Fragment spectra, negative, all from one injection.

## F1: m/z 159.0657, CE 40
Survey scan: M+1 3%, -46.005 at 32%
strong (>30%): 59.0137 [C2H3O2-] 89.0248 [C3H5O3-] 97.0664 [C6H9O-] 116.9286
medium (5-30%): 57.0342 [C3H5O-] 79.9575 92.9962 113.0613 [C6H9O2-] 114.0552 115.0767 [C6H11O2-] 115.9206 116.0256 117.0200 [C4H5O4-] 159.0657 [precursor]
Identity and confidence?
The ion is C7H11O4-. Retention time: 12.6 min.

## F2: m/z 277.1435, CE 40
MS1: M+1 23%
strong (>30%): 121.0291 [C7H5O2-] 127.1125 [C8H15O-] 134.0370 [C8H6O2-•]
medium (5-30%): 61.9881 93.0349 [C6H5O-] 96.9606 128.1157 147.0083 234.8175
weak (<5%): 73.0295 [C3H5O2-] 79.9572 120.0863 156.0665 206.0473
Identity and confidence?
The ion is C16H21O4-. Retention time: 11.4 min.

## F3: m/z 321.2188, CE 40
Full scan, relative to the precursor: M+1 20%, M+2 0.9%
strong (>30%): 78.9590 [O3P-]
medium (5-30%): 209.0943 [C8H18O4P-] 321.2188 [precursor]
Identity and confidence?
C16H34O4P-; most likely C16H35O4P as [M-H]-. No structure assigned. Class: Organic phosphoric acids and derivatives. Retention time: 11.7 min.
Ranked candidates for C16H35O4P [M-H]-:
Bis(2-ethylhexyl) phosphate, CCCCC(CC)COP(=O)(O)OCC(CC)CCCC, p=30%
dioctyl hydrogen phosphate, CCCCCCCCOP(=O)(O)OCCCCCCCC, p=9%
bis(6-methylheptyl) hydrogen phosphate, CC(C)CCCCCOP(=O)(O)OCCCCCC(C)C, p=6%
other, p=55%

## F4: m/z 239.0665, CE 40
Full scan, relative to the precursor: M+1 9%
strong (>30%): 239.0666 [precursor]
medium (5-30%): 207.0402 [C9H7N2O4-]
weak (<5%): 51.9014 69.9776 71.0136 [C3H3O2-] 73.0576 78.0509 85.0296 [C4H5O2-] 151.0768 [C9H11O2-] 179.0712 194.0464 [C9H8NO4-] 209.0684
Which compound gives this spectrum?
The ion is C10H11N2O5-. Class: Phenols. Retention time: 11.7 min.

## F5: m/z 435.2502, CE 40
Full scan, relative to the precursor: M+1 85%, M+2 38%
strong (>30%): 78.9590 [O3P-] 152.9954 [C3H6O5P-]
medium (5-30%): 96.9701 [H2O4P-] 153.9987
Annotation?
LPA 18:1, C21H41O7P, [M-H]- (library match). Retention time: 12.1 min.

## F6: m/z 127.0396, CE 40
strong (>30%): 83.0503 [C5H7O-] 85.0045
medium (5-30%): 59.0136 [C2H3O2-] 82.9460 84.9433 85.0299 [C4H5O2-] 97.0302 [C5H5O2-] 127.0400 [precursor]
What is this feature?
The ion is C6H7O3-. Retention time: 11.9 min.

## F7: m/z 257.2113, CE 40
strong (>30%): 59.0135 [C2H3O2-]
medium (5-30%): 53.0107 68.9956 72.9120 84.0699 112.9853 234.2226
Identity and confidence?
The ion is C15H29O3-. Retention time: 12.3 min.
Ranked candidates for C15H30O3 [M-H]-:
Pentadecanoic acid, 3-hydroxy-, (S)-, CCCCCCCCCCCCC(O)CC(=O)O, p=26%
3-hydroxy-3,7,11-trimethyldodecanoic acid, CC(C)CCCC(C)CCCC(C)(O)CC(=O)O, p=15%
other, p=59%

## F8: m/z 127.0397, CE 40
strong (>30%): 83.0502 [C5H7O-] 85.0047
medium (5-30%): 59.0136 [C2H3O2-] 71.0139 [C3H3O2-] 83.0141 [C4H3O2-] 85.0296 [C4H5O2-] 127.0396 [precursor]
What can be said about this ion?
The ion is C6H7O3-. Retention time: 11.2 min.

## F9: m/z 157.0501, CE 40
strong (>30%): 89.0246 [C3H5O3-]
medium (5-30%): 97.0663 113.0610 [C6H9O2-] 114.0562
weak (<5%): 57.9753 59.0136 [C2H3O2-] 59.0772 75.1055 85.0042 114.0924 115.0764 115.9204 144.9101 157.0504 [precursor]
Identity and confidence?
The ion is C7H9O4-. Retention time: 13.1 min.

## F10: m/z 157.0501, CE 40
strong (>30%): 89.0246 [C3H5O3-]
medium (5-30%): 85.0047 97.0666 113.0610 [C6H9O2-] 114.0559 115.9204
weak (<5%): 57.9758 59.0136 [C2H3O2-] 85.0296
Annotation?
The ion is C7H9O4-. Retention time: 12.4 min.

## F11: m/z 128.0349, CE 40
strong (>30%): 61.9881
medium (5-30%): 59.0136 [C2H3O2-] 83.0504 85.0046 85.0297 [C4H5O2-] 128.0350 [precursor]
weak (<5%): 81.0293 89.9838 99.0465 111.0456
Which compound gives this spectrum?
The ion is C5H6NO3-. Retention time: 12.9 min.

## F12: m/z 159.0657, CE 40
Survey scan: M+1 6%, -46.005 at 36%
strong (>30%): 59.0137 [C2H3O2-] 89.0248 [C3H5O3-] 97.0663 [C6H9O-] 115.9208 116.9285
medium (5-30%): 57.0344 [C3H5O-] 79.9576 85.0297 [C4H5O2-] 90.0103 113.0611 [C6H9O2-] 115.0762 [C6H11O2-] 116.9359 130.9840 159.0661 [precursor]
What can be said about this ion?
The ion is C7H11O4-. Retention time: 12.1 min.

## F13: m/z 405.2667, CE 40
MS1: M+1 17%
strong (>30%): 80.9652 [HO3S-]
medium (5-30%): 61.9882 71.0138 [C3H3O2-] 78.9592
Identity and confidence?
C21H41O5S-; most likely C21H42O5S as [M-H]-. No structure assigned. Retention time: 12.0 min.
Ranked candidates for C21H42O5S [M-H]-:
CCCCCCCCCCCCCCCCCCOC(=O)CCS(=O)(=O)O (in silico), p=15%
other, p=85%

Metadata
Species: Caenorhabditis elegans
Treatment: heat shock
Method: negative mode
Fraction: 4-4.5 min
Sample metadata: fractionation: fraction 4-4.5 min
Study: Heatshock response of C. elegans using IROA (II)
Accession: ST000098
